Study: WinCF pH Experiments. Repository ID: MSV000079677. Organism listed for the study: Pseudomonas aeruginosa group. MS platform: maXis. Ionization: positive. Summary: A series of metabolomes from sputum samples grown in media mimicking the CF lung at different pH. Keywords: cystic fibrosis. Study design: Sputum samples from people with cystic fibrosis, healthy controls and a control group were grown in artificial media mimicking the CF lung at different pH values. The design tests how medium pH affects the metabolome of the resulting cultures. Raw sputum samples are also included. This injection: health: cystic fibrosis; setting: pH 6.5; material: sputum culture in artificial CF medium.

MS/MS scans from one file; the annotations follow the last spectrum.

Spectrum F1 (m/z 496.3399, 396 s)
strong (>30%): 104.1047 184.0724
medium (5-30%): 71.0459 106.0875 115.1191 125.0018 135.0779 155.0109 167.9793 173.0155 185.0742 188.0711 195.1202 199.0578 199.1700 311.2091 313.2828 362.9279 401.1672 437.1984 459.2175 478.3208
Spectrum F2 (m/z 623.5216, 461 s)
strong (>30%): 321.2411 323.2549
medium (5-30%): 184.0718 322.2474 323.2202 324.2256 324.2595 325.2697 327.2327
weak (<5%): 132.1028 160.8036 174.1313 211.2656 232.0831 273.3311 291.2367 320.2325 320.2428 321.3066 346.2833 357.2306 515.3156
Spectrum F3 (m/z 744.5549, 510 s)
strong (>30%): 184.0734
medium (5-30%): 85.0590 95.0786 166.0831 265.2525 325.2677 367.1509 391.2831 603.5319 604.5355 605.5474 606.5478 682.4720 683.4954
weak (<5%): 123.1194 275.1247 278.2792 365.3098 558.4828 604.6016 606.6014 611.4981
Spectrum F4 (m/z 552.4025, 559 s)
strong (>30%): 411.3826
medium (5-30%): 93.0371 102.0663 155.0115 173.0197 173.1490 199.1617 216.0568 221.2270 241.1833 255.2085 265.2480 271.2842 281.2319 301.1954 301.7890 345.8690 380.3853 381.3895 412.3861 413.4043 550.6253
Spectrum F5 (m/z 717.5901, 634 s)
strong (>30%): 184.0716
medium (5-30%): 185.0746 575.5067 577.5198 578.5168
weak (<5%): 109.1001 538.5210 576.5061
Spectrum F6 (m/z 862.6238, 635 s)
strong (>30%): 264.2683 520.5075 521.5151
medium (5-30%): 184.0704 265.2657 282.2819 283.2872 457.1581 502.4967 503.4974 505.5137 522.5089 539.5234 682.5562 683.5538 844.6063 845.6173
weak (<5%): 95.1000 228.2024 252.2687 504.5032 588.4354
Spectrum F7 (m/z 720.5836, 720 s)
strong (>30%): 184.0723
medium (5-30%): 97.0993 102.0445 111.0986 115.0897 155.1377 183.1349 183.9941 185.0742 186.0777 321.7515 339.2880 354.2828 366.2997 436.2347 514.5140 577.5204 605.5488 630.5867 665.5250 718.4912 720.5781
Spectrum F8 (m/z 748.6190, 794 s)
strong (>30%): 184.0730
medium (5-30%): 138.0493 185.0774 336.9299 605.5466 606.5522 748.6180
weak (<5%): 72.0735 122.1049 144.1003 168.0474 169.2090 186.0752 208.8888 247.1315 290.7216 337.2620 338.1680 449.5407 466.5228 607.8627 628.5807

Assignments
F1 (496.3399): The ion is C24H51NO7P+. Class: Glycerophospholipids.
F2 (623.5216): The ion is C36H72NaO6+.
F3 (744.5549): The ion is C41H79NO8P+. Class: Glycerophospholipids.
F4 (552.4025): The ion is C28H59NO7P+. Class: Glycerophospholipids.
F5 (717.5901): [M+H]+ of SM 35:1;O2, C40H81N2O6P (rule-based lipid annotation).
F6 (862.6238): Level 3: C46H87NO13 | [M+H]+ | Hex2Cer 18:1;O2/16:0 or isomer.
F7 (720.5836): Unknown.
F8 (748.6190): [M+H]+ of PC O-34:0, C42H86NO7P (rule-based lipid annotation). Only the total of carbons and double bonds is known.
